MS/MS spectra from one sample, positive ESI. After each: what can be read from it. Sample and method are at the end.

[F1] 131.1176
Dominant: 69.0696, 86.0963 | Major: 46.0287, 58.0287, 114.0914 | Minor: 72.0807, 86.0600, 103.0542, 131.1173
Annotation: Likely formula C6H14N2O ([M+H]+, ion C6H15N2O+). Likely class: Carboxylic acids and derivatives. (p = 0.96). Elutes at 9.1 min. Collision energy 50.
Ranked candidates for C6H14N2O [M+H]+: N-(5-aminopentyl)formamide, NCCCCCNC=O, p=0.45; not listed, p=0.55
Peak formulas, by exact mass: 46.0287 CH4NO+ (loss of C5H11N); 58.0287 C2H4NO+ (loss of C4H11N); 69.0696 C5H9+ (loss of CH6N2O); 72.0807 C4H10N+ (loss of C2H5NO); 86.0600 C4H8NO+ (loss of C2H7N); 86.0963 C5H12N+ (loss of CH3NO); 114.0914 C6H12NO+ (loss of NH3); 131.1173 C6H15N2O+ precursor

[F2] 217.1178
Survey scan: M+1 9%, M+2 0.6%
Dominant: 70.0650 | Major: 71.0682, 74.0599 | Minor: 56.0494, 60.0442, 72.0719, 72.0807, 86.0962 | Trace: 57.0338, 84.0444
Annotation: Likely formula C9H16N2O4 ([M+H]+, ion C9H17N2O4+). Likely class: Carboxylic acids and derivatives. (p = 0.98). Elutes at 9.1 min. Collision energy 50.
Ranked candidates for C9H16N2O4 [M+H]+: prolylthreonine, CC(O)C(NC(=O)C1CCCN1)C(=O)O, p=0.14; not listed, p=0.86
Peak formulas, by exact mass: 56.0494 C3H6N+; 60.0442 C2H6NO+; 70.0650 C4H8N+; 72.0807 C4H10N+; 74.0599 C3H8NO+; 86.0962 C5H12N+

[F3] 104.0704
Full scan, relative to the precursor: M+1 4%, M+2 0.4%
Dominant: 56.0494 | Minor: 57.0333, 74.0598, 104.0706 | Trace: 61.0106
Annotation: The ion is C4H10NO2+. (p = 1.00). Elutes at 9.1 min. Collision energy 50.
Peak formulas, by exact mass: 56.0494 C3H6N+ (loss of CH4O2); 57.0333 C3H5O+ (loss of CH5NO); 74.0598 C3H8NO+ (loss of CH2O); 104.0706 C4H10NO2+ precursor

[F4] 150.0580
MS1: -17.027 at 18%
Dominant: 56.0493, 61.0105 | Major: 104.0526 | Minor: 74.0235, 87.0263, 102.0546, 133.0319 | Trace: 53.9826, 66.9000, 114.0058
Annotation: [M+H]+, C5H11NO2S, CSCCC(N)C(=O)O, Methionine [level 2] Stereochemistry is not determined. Elutes at 9.1 min. Collision energy 50.
Peak formulas, by exact mass: 56.0493 C3H6N+ (loss of C2H6O2S); 61.0105 C2H5S+ (loss of C3H7NO2); 74.0235 C2H4NO2+ (loss of C3H8S); 87.0263 C4H7S+ (loss of CH5NO2); 102.0546 C4H8NO2+ (loss of CH4S); 104.0526 C4H10NS+ (loss of CH2O2); 133.0319 C5H9O2S+ (loss of NH3)

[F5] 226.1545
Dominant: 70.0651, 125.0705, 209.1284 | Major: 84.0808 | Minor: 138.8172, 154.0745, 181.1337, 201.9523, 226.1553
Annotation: Likely formula C11H19N3O2 ([M+H]+, ion C11H20N3O2+). (p = 0.82). Elutes at 9.1 min. Collision energy 50.
Ranked candidates for C11H19N3O2 [M+H]+: NCCCCC1NC(=O)C2CCCN2C1=O, p=0.30; not listed, p=0.70
Peak formulas, by exact mass: 70.0651 C4H8N+; 84.0808 C5H10N+; 125.0705 C6H9N2O+; 181.1337 C10H17N2O+ (loss of CH3NO); 209.1284 C11H17N2O2+ (loss of NH3); 226.1553 C11H20N3O2+ precursor

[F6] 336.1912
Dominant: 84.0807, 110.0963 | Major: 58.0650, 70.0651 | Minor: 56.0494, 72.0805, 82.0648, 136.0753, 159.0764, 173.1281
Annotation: Likely formula C17H25N3O4 ([M+H]+, ion C17H26N3O4+). Likely class: Carboxylic acids and derivatives. (p = 0.97). Elutes at 9.1 min. Collision energy 50.
Ranked candidates for C17H25N3O4 [M+H]+: NCCCN1CCCC1C(=O)NC(Cc1ccc(O)cc1)C(=O)O (in silico), p=0.12; not listed, p=0.88
Peak formulas, by exact mass: 56.0494 C3H6N+; 58.0650 C3H8N+; 70.0651 C4H8N+; 72.0805 C4H10N+; 82.0648 C5H8N+; 84.0807 C5H10N+; 110.0963 C7H12N+; 136.0753 C8H10NO+; 159.0764 C6H11N2O3+; 173.1281 C8H17N2O2+

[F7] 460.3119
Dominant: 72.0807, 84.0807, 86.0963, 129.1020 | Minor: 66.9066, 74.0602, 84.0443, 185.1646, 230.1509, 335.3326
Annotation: Likely formula C21H41N5O6 ([M+H]+, ion C21H42N5O6+). (p = 0.96). Elutes at 9.1 min. Collision energy 50.
Ranked candidates for C21H41N5O6 [M+H]+: CCC(C)C(NC(=O)C(N)C(C)C)C(=O)NC(C(=O)NC(CCCCN)C(=O)O)C(C)O (in silico), p=0.14; not listed, p=0.86
Peak formulas, by exact mass: 72.0807 C4H10N+; 74.0602 C3H8NO+; 84.0443 C4H6NO+; 84.0807 C5H10N+; 86.0963 C5H12N+; 129.1020 C6H13N2O+; 185.1646 C10H21N2O+

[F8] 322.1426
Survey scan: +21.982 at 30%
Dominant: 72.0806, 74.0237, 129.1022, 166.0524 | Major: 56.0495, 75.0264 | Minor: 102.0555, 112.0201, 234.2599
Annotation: Likely formula C12H23N3O5S ([M+H]+, ion C12H24N3O5S+). (p = 0.99). Elutes at 9.1 min. Collision energy 50.
Ranked candidates for C12H23N3O5S [M+H]+: CC(C)C(NC(=O)CN)C(=O)NC(CCS(C)=O)C(=O)O (in silico), p=0.11; CC(C)C(N)C(=O)NCC(=O)NC(CCS(C)=O)C(=O)O (in silico), p=0.03; not listed, p=0.86
Peak formulas, by exact mass: 56.0495 C3H6N+; 72.0806 C4H10N+; 74.0237 C2H4NO2+; 102.0555 C4H8NO2+; 129.1022 C6H13N2O+

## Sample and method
Mass spectrometer: Thermo Orbitrap Exploris 240
Run type: pooled QC
Sample metadata: material: Bacterial cells
Title: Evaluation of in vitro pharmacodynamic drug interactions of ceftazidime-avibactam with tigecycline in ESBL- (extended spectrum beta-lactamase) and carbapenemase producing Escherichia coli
